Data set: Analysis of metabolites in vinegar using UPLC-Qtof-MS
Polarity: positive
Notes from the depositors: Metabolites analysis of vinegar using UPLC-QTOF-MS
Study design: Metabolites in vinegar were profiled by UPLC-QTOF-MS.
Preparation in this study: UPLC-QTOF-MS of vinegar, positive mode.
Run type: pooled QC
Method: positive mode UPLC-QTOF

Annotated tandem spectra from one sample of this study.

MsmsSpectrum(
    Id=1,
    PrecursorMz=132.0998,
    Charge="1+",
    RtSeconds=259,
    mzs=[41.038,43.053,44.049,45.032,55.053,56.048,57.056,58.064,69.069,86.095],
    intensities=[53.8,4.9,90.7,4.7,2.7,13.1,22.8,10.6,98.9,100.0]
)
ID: Ion formula C6H14NO2+; adduct and structure open. Class: Carboxylic acids and derivatives.
Fragment ions: 41.038 C3H5+ loss of C3H9NO2; 43.053 C3H7+ loss of C3H7NO2; 44.049 C2H6N+ loss of C4H8O2; 45.032 C2H5O+ loss of C4H9NO; 56.048 C3H6N+ loss of C3H8O2; 58.064 C3H8N+ loss of C3H6O2; 69.069 C5H9+ loss of CH5NO2; 86.095 C5H12N+ loss of CH2O2

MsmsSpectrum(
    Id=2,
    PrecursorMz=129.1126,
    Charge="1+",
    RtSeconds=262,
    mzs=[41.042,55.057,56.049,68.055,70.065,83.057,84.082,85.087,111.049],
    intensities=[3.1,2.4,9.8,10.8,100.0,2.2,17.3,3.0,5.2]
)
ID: Ion formula C5H13N4+; adduct and structure open. Another ion of the same compound would help confirm this.
Fragment ions: 56.049 C3H6N+ loss of C2H7N3; 70.065 C4H8N+ loss of CH5N3

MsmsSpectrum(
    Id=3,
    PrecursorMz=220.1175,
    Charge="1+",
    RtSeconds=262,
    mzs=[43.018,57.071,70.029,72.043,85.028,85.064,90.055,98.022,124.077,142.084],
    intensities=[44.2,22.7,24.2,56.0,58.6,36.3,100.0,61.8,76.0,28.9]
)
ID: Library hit: pantothenic acid; C9H17NO5; [M+H]+; C(=O)(NCCC(=O)O)C(O)C(C)(C)CO.
Fragment ions: 43.018 C2H3O+; 57.071 C4H9+; 70.029 C3H4NO+; 72.043 C3H6NO+; 85.064 C5H9O+; 90.055 C3H8NO2+; 98.022 C4H4NO2+; 124.077 C7H10NO+ loss of C2H8O4; 142.084 C7H12NO2+ loss of C2H6O3

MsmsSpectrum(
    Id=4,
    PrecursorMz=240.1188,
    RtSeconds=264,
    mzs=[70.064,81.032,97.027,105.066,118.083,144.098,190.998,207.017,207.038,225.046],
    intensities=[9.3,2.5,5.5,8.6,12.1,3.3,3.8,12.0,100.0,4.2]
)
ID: No confident match or formula.

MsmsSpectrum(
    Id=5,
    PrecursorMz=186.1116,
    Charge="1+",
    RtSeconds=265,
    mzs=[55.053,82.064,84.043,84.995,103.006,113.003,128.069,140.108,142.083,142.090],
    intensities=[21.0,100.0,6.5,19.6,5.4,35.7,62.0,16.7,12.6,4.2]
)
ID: Ion C9H16NO3+, likely [M+H]+ of C9H15NO3; structure open.
Fragment ions: 55.053 C4H7+; 82.064 C5H8N+; 84.043 C4H6NO+; 128.069 C6H10NO2+ loss of C3H6O; 140.108 C8H14NO+ loss of CH2O2

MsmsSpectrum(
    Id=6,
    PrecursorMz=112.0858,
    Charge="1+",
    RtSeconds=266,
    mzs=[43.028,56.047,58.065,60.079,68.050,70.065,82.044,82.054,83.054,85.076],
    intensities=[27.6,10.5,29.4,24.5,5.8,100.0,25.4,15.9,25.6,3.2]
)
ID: Ion C5H10N3+, likely [M+H]+ of C5H9N3; structure open.
Fragment ions: 58.065 C3H8N+ loss of C2H2N2; 68.050 C4H6N+ loss of CH4N2; 70.065 C4H8N+ loss of CH2N2
Possible structures for C5H9N3 [M+H]+ (probability): 6-methyl-4,5-dihydropyrimidin-2-amine, CC1=NC(N)=NCC1 (0.08); Histamine, NCCc1c[nH]cn1 (0.07); 2,5-dihydropyrrole-1-carboximidamide, N=C(N)N1CC=CC1 (0.05); 4,5-dimethyl-1H-imidazol-2-amine, Cc1nc(N)[nH]c1C (0.04); other (0.76)

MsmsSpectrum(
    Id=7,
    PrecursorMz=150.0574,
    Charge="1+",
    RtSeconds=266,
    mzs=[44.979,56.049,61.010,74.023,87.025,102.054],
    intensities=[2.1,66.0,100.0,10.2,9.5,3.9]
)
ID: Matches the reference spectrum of Methionine. Formula C5H11NO2S, ion [M+H]+, structure CSCCC(N)C(=O)O.
Fragment ions: 44.979 CHS+; 56.049 C3H6N+ loss of C2H6O2S; 61.010 C2H5S+ loss of C3H7NO2; 74.023 C2H4NO2+ loss of C3H8S; 87.025 C4H7S+ loss of CH5NO2; 102.054 C4H8NO2+ loss of CH4S

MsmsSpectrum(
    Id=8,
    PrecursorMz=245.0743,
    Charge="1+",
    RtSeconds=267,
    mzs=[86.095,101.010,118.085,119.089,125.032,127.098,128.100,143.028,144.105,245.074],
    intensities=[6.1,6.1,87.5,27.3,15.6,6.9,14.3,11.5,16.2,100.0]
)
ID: Ion C7H14N2NaO6+, likely [M+Na]+ of C7H14N2O6; structure open. Class: Organooxygen compounds. Another ion of the same compound would help confirm this.
Fragment ions: 86.095 C5H12N+; 118.085 C5H12NO2+; 125.032 C3H6N2NaO2+; 245.074 precursor
